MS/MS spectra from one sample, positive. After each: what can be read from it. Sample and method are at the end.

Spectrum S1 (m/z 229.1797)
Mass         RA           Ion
229.1794     78.0         C13H25O3+ precursor
221.8102     8.3
197.1532     12.8
179.1432     31.8
167.1435     14.3
166.0002     8.6
161.1327     15.0         C12H17+ loss of CH8O3
149.1883     8.0
147.1167     10.0         C11H15+ loss of C2H10O3
137.0964     9.7
135.1164     11.3         C10H15+ loss of C3H10O3
133.1015     11.7         C10H13+ loss of C3H12O3
125.0959     9.7          C8H13O+
123.1170     15.1         C9H15+
121.1011     12.0         C9H13+
119.0854     15.1         C9H11+
109.1013     62.3         C8H13+
107.0857     15.1         C8H11+
105.0700     16.8         C8H9+
97.1010      9.6          C7H13+
97.0648      17.9         C6H9O+
95.0856      100.0        C7H11+
95.0493      13.0
93.0700      37.0         C7H9+
91.0543      9.4          C7H7+
85.0649      29.0         C5H9O+
83.0857      17.5         C6H11+
83.0494      58.2         C5H7O+
81.0701      69.7         C6H9+
79.0545      12.8         C6H7+
71.0859      12.5         C5H11+
71.0495      11.6         C4H7O+
69.0703      14.7         C5H9+
67.0546      48.1         C5H7+
57.0705      29.7         C4H9+
55.0548      9.8          C4H7+
Interpretation: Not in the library, but it fragments like FA 18:2;O offset by -68.0626 = -C5H8. Ion C13H25O3+, neutral C13H24O3. The link is tentative. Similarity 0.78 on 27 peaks. Observed at 259 s.

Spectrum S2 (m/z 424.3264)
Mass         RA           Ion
332.0489     2.1
220.9342     2.9
204.8183     2.3
175.1326     2.3
157.1227     40.6         C9H17O2+
126.8911     2.1
117.0910     8.5          C6H13O2+
115.0753     14.4         C6H11O2+
101.0963     4.4          C6H13O+
99.0804      20.1         C6H11O+
92.0149      2.0
90.9766      3.9
81.0701      3.8
59.0497      24.0         C3H7O+
57.0340      100.0        C3H5O+
Interpretation: C21H46NO7+; most likely C21H42O7 as [M+NH4]+. No structure assigned. Class: Organooxygen compounds. Estimated probability 0.95. Observed at 268 s.
Chance of each structure for C21H42O7 [M+NH4]+: C=CCOCC(C)OCC(C)OCC(C)OCC(C)OCC(C)OCC(C)O: 0.48; C=CCOC(C)COC(C)COC(C)COC(C)COC(C)COC(C)CO (in silico): 0.04; not listed: 0.48

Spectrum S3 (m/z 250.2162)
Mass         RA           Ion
250.2159     41.7         C16H28NO+ precursor
233.1334     7.6
208.2064     100.0        C14H26N+ loss of C2H2O
205.1011     11.0
191.1794     24.9         C14H23+ loss of C2H5NO
153.1261     4.5
152.1431     8.5          C10H18N+ loss of C6H10O
151.9339     5.4
138.0924     7.6          C8H12NO+
135.1173     39.9         C10H15+
129.0700     8.8          C10H9+
124.1132     7.2          C8H14N+
121.1011     9.1          C9H13+
109.1009     6.1          C8H13+
107.0856     19.2         C8H11+
105.0698     6.4          C8H9+
98.9842      38.3
95.0855      6.9          C7H11+
93.0698      5.9          C7H9+
91.0543      34.0         C7H7+
84.9598      7.8
83.0856      10.6         C6H11+
81.0702      7.7          C6H9+
69.0701      5.1          C5H9+
59.0497      34.3         C3H7O+
57.0340      4.8          C3H5O+
Interpretation: Ion formula C16H28NO+; adduct and structure open. Estimated probability 0.99. Observed at 280 s.

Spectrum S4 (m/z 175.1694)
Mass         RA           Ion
159.9694     2.7
151.9379     4.4
130.0651     9.2
129.0702     2.7
125.0025     12.8
120.9805     2.4
118.0865     3.2
117.0697     5.0
113.9636     3.2
111.0808     2.7
102.9706     4.6
99.9873      2.7
95.8607      2.0
92.9497      13.6
87.0442      8.8
84.9598      20.3
83.0857      39.2         C6H11+ loss of C4H12O2
73.0653      4.6          C4H9O+
69.0703      100.0        C5H9+
59.0497      4.2          C3H7O+
57.0704      9.0          C4H9+
56.9654      2.8
55.0548      13.1         C4H7+
Interpretation: C10H23O2+; most likely C10H22O2 as [M+H]+. No structure assigned. Estimated probability 0.99. Observed at 274 s.

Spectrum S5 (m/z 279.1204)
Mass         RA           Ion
279.1203     100.0        C13H20NaO5+ precursor
274.9189     8.1
256.9064     13.1
237.9088     14.7
228.9126     9.9
200.9184     24.6
187.2032     6.2
162.0904     6.0
155.1063     7.0          C9H15O2+
149.0237     95.5         C8H5O3+
130.8867     6.2
126.1626     5.7
107.0862     7.2          C8H11+
84.9598      8.4
80.9480      12.6
Interpretation: Ion formula C13H20NaO5+; adduct and structure open. This ion alone may not settle the call. Estimated probability 0.91. Observed at 100 s.

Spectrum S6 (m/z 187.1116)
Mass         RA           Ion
187.1119     12.7         C13H15O+ precursor
169.1013     2.9
169.0866     3.3
164.9834     18.6
161.0961     3.5
159.1170     25.6         C12H15+ loss of CO
158.1049     5.8
157.1013     88.9         C12H13+ loss of CH2O
151.0755     6.5
147.0805     13.5         C10H11O+ loss of C3H4
143.9970     8.4
143.0545     5.6
142.0779     6.8
141.0914     3.3
131.0856     100.0        C10H11+ loss of C3H4O
130.0775     7.3
129.0699     40.7         C10H9+ loss of C3H6O
126.0914     9.5
123.9453     3.4
123.1171     2.9
123.0806     28.1         C8H11O+ loss of C5H4
120.9812     5.4
118.0729     3.2
117.0699     43.4         C9H9+ loss of C4H6O
116.0020     6.2
105.0700     7.2          C8H9+ loss of C5H6O
102.9703     6.2
97.9913      5.5
95.0856      13.4         C7H11+ loss of C6H4O
91.0544      6.5          C7H7+ loss of C6H8O
88.0217      20.9
84.9599      32.8
83.0858      7.3          C6H11+
81.0701      12.8         C6H9+
79.0545      3.0
56.9653      19.5
Interpretation: Tentative composition C13H15O+. Estimated probability 0.77. Observed at 198 s.

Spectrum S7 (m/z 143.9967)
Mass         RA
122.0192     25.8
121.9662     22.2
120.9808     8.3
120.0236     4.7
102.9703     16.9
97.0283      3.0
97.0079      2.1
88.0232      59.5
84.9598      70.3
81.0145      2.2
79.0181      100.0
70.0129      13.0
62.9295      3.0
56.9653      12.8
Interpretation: No annotation. Observed at 150 s.

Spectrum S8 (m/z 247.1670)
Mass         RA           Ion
247.1687     2.6          C12H19N6+ precursor
228.2323     2.7
124.0870     100.0        C6H10N3+
88.0759      5.0
Interpretation: Ion formula C12H19N6+; adduct and structure open. Estimated probability 0.97. Observed at 225 s.

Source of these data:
Organism or sample type: Homo sapiens
Acquired on: Q Exactive
Preparation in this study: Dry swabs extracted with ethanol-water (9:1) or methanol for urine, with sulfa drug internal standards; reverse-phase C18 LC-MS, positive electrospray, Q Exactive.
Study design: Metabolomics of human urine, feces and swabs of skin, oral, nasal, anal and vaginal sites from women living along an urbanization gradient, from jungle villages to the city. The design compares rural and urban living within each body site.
Sample metadata: run type: standard; method: C18 positive ESI, Q Exactive; material: standard mix of compounds
Title: Amerindians UrbanizationGradient
